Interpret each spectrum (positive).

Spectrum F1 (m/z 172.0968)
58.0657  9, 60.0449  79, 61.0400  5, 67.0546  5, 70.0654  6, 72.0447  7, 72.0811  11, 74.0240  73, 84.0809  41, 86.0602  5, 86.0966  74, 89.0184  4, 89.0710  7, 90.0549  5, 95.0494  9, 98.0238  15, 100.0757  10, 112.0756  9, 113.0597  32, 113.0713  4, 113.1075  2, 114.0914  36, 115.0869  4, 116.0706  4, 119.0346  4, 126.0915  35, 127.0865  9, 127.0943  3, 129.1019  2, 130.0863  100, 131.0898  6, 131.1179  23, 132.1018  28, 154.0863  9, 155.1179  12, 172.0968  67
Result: Ion formula C8H14NO3+; adduct and structure open. Observed at 0.4 min.
Peak assignments: 58.0657 C3H8N+; 60.0449 C2H6NO+; 67.0546 C5H7+; 70.0654 C4H8N+; 72.0447 C3H6NO+; 72.0811 C4H10N+; 74.0240 C2H4NO2+; 84.0809 C5H10N+; 86.0602 C4H8NO+; 86.0966 C5H12N+; 90.0549 C3H8NO2+; 95.0494 C6H7O+; 98.0238 C4H4NO2+; 100.0757 C5H10NO+; 112.0756 C6H10NO+; 113.0597 C6H9O2+; 114.0914 C6H12NO+; 116.0706 C5H10NO2+; 126.0915 C7H12NO+; 130.0863 C6H12NO2+; 154.0863 C8H12NO2+; 172.0968 precursor

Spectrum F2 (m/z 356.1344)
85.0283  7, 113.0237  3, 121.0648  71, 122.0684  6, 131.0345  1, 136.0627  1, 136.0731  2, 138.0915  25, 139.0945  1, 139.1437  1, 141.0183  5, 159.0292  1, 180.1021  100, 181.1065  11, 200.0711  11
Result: C16H22NO8+; most likely C16H21NO8 as [M+H]+. No structure assigned. Likely class: Organooxygen compounds. Observed at 0.6 min.
Ranked candidates for C16H21NO8 [M+H]+: 21% CC(=O)NCCc1ccc(OC2OC(C(=O)O)C(O)C(O)C2O)cc1 (in silico); 79% not listed
Peak assignments: 85.0283 C4H5O2+; 121.0648 C8H9O+; 138.0915 C8H12NO+; 141.0183 C6H5O4+; 180.1021 C10H14NO2+

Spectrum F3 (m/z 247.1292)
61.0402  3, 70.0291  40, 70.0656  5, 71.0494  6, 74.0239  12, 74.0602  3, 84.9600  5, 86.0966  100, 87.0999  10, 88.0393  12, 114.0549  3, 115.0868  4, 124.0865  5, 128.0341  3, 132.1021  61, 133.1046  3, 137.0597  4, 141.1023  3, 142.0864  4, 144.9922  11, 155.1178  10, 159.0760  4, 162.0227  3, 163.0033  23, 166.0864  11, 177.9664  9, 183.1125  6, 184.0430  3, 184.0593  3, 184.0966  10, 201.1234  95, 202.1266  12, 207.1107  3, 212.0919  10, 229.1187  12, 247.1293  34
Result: C10H19N2O5+; most likely C10H18N2O5 as [M+H]+. No structure assigned. Observed at 0.6 min.
Ranked candidates for C10H18N2O5 [M+H]+: 43% beta-Aspartylleucine, CC(C)CC(NC(=O)CC(N)C(=O)O)C(=O)O; 3% Asp-Ile, CCC(C)C(NC(=O)C(N)CC(=O)O)C(=O)O; 54% not listed
Peak assignments: 70.0291 C3H4NO+; 70.0656 C4H8N+; 71.0494 C4H7O+; 74.0239 C2H4NO2+; 86.0966 C5H12N+; 88.0393 C3H6NO2+; 132.1021 C6H14NO2+; 155.1178 C8H15N2O+; 166.0864 C9H12NO2+; 183.1125 C9H15N2O2+; 184.0966 C9H14NO3+; 201.1234 C9H17N2O3+; 212.0919 C10H14NO4+; 229.1187 C10H17N2O4+; 247.1293 precursor

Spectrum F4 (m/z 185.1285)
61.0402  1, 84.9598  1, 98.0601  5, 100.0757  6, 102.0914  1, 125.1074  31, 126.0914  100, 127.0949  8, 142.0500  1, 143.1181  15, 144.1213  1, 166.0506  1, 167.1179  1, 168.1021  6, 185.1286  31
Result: Ion formula C9H17N2O2+; adduct and structure open. Observed at 0.6 min.
Peak assignments: 98.0601 C5H8NO+; 100.0757 C5H10NO+; 125.1074 C7H13N2+; 126.0914 C7H12NO+; 143.1181 C7H15N2O+; 168.1021 C9H14NO2+; 185.1286 precursor

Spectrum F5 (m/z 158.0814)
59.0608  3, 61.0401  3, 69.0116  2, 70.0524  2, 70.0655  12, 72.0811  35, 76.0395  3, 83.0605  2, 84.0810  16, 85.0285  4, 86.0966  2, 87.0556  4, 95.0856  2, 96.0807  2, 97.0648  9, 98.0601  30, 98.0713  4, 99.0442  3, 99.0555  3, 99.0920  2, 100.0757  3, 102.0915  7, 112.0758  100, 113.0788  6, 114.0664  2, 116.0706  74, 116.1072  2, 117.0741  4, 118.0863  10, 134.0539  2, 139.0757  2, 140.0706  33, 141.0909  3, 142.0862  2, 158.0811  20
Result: Ion formula C7H12NO3+; adduct and structure open. Observed at 0.7 min.
Peak assignments: 70.0655 C4H8N+; 72.0811 C4H10N+; 84.0810 C5H10N+; 85.0285 C4H5O2+; 97.0648 C6H9O+; 98.0601 C5H8NO+; 102.0915 C5H12NO+; 112.0758 C6H10NO+; 116.0706 C5H10NO2+; 140.0706 C7H10NO2+; 158.0811 precursor

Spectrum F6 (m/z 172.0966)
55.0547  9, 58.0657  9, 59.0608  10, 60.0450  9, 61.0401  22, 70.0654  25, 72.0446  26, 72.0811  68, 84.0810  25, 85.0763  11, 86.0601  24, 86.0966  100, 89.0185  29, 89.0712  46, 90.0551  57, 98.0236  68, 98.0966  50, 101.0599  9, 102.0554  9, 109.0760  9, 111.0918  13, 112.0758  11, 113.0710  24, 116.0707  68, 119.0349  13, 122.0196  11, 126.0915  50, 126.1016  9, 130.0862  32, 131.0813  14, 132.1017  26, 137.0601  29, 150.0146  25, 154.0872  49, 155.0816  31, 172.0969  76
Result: C8H14NO3+; most likely C8H13NO3 as [M+H]+. No structure assigned. Observed at 0.7 min.
Peak assignments: 55.0547 C4H7+; 58.0657 C3H8N+; 60.0450 C2H6NO+; 70.0654 C4H8N+; 72.0446 C3H6NO+; 72.0811 C4H10N+; 84.0810 C5H10N+; 86.0601 C4H8NO+; 86.0966 C5H12N+; 90.0551 C3H8NO2+; 98.0236 C4H4NO2+; 98.0966 C6H12N+; 101.0599 C5H9O2+; 102.0554 C4H8NO2+; 112.0758 C6H10NO+; 116.0707 C5H10NO2+; 126.0915 C7H12NO+; 130.0862 C6H12NO2+; 137.0601 C8H9O2+; 154.0872 C8H12NO2+; 172.0969 precursor

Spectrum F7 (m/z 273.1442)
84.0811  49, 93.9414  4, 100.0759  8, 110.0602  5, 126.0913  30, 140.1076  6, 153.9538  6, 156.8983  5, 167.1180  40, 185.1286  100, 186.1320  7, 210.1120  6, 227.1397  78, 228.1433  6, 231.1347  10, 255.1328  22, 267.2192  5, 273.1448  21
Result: C12H21N2O5+; most likely C12H20N2O5 as [M+H]+. No structure assigned. Observed at 0.8 min.
Ranked candidates for C12H20N2O5 [M+H]+: 50% 2-acetamido-6-(4-hydroxy-2-oxopyrrolidin-1-yl)hexanoic acid, CC(=O)NC(CCCCN1CC(O)CC1=O)C(=O)O; 50% not listed
Peak assignments: 84.0811 C5H10N+; 100.0759 C5H10NO+; 110.0602 C6H8NO+; 126.0913 C7H12NO+; 140.1076 C8H14NO+; 167.1180 C9H15N2O+; 185.1286 C9H17N2O2+; 210.1120 C11H16NO3+; 227.1397 C11H19N2O3+; 231.1347 C10H19N2O4+; 255.1328 C12H19N2O4+; 273.1448 precursor

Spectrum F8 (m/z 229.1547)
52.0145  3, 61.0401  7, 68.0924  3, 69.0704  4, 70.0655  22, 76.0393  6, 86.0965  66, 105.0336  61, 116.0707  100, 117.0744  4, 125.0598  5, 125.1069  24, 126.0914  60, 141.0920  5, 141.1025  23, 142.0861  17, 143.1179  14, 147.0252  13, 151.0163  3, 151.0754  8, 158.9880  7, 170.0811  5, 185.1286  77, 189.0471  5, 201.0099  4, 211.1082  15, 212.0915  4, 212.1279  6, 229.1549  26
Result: C11H21N2O3+; most likely C11H20N2O3 as [M+H]+. No structure assigned. Likely class: Carboxylic acids and derivatives. Observed at 0.8 min.
Ranked candidates for C11H20N2O3 [M+H]+: 7% H-Ile-Pro-OH, CCC(C)C(N)C(=O)N1CCCC1C(=O)O; 4% Leucylproline, CC(C)CC(N)C(=O)N1CCCC1C(=O)O; 89% not listed
Peak assignments: 70.0655 C4H8N+; 76.0393 C2H6NO2+; 86.0965 C5H12N+; 105.0336 C7H5O+; 116.0707 C5H10NO2+; 125.0598 C7H9O2+; 125.1069 C7H13N2+; 126.0914 C7H12NO+; 141.0920 C8H13O2+; 141.1025 C7H13N2O+; 142.0861 C7H12NO2+; 143.1179 C7H15N2O+; 151.0754 C9H11O2+; 170.0811 C8H12NO3+; 185.1286 C9H17N2O2+; 212.1279 C11H18NO3+; 229.1549 precursor

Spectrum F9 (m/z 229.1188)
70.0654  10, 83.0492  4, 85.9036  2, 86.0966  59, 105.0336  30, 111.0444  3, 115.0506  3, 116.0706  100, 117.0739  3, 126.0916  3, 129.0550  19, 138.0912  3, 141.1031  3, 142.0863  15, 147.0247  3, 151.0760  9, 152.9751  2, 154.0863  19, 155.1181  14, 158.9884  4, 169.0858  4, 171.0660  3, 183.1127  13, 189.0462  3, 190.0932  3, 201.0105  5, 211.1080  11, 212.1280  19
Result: C10H17N2O4+; most likely C10H16N2O4 as [M+H]+. No structure assigned. Likely class: Carboxylic acids and derivatives. Observed at 0.9 min.
Peak assignments: 70.0654 C4H8N+; 86.0966 C5H12N+; 105.0336 C7H5O+; 116.0706 C5H10NO2+; 129.0550 C6H9O3+; 142.0863 C7H12NO2+; 151.0760 C9H11O2+; 154.0863 C8H12NO2+; 155.1181 C8H15N2O+; 183.1127 C9H15N2O2+; 211.1080 C10H15N2O3+

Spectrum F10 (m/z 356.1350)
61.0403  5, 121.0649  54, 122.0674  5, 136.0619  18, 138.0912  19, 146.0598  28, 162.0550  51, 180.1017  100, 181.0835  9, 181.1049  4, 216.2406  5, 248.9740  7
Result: C16H22NO8+; most likely C16H21NO8 as [M+H]+. No structure assigned. Likely class: Organooxygen compounds. Observed at 0.9 min.
Ranked candidates for C16H21NO8 [M+H]+: 21% CC(=O)NCCc1ccc(OC2OC(C(=O)O)C(O)C(O)C2O)cc1 (in silico); 79% not listed
Peak assignments: 121.0649 C8H9O+; 138.0912 C8H12NO+; 146.0598 C9H8NO+; 162.0550 C9H8NO2+; 180.1017 C10H14NO2+

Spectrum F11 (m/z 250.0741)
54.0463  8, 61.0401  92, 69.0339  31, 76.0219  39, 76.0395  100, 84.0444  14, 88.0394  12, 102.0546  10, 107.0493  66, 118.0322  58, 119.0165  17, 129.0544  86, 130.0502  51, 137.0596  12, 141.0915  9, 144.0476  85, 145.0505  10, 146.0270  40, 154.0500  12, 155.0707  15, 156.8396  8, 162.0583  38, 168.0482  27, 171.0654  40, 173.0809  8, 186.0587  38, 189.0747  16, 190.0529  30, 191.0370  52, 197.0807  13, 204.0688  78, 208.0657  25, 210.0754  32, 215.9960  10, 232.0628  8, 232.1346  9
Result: C9H16NO5S+; most likely C9H15NO5S as [M+H]+. No structure assigned. Observed at 1.0 min.
Ranked candidates for C9H15NO5S [M+H]+: 15% CC(=O)NC(CSCC(C)C(=O)O)C(=O)O; 10% 3-[(2R)-2-acetamido-2-carboxyethyl]sulfanylbutanoic acid, CC(=O)NC(CSC(C)CC(=O)O)C(=O)O; 75% not listed
Peak assignments: 69.0339 C4H5O+; 76.0219 C2H6NS+; 76.0395 C2H6NO2+; 84.0444 C4H6NO+; 88.0394 C3H6NO2+; 102.0546 C4H8NO2+; 107.0493 C7H7O+; 118.0322 C4H8NOS+; 119.0165 C4H7O2S+; 129.0544 C6H9O3+; 130.0502 C5H8NO3+; 137.0596 C8H9O2+; 141.0915 C8H13O2+; 144.0476 C6H10NOS+; 146.0270 C5H8NO2S+; 154.0500 C7H8NO3+; 155.0707 C8H11O3+; 162.0583 C6H12NO2S+; 168.0482 C8H10NOS+; 171.0654 C8H11O4+; 173.0809 C8H13O4+; 186.0587 C8H12NO2S+; 190.0529 C7H12NO3S+; 191.0370 C7H11O4S+; 204.0688 C8H14NO3S+; 232.0628 C9H14NO4S+

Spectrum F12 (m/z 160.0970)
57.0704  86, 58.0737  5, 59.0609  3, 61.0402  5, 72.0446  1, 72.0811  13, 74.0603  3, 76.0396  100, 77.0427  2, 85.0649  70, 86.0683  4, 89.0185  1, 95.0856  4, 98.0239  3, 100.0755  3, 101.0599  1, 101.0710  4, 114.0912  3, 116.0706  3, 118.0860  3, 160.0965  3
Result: Ion formula C7H14NO3+; adduct and structure open. Likely class: Carboxylic acids and derivatives. Observed at 1.0 min.
Peak assignments: 57.0704 C4H9+; 72.0811 C4H10N+; 76.0396 C2H6NO2+; 85.0649 C5H9O+; 160.0965 precursor

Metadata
Species: Rattus norvegicus
MS platform: Q Exactive
Study design: Rat plasma and urine were profiled by untargeted LC-MS/MS to study gut microbiome metabolites that are cleared by renal organic anion transporters. The runs include plasma and urine samples from rats, blanks, standard mixes, resuspension solvent and wash runs.
Preparation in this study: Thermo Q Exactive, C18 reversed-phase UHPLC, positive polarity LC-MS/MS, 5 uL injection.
Run details: method: C18 RP-UHPLC, Q Exactive, positive mode; material: urine
Tags: Urine, Plasma, metabolomics
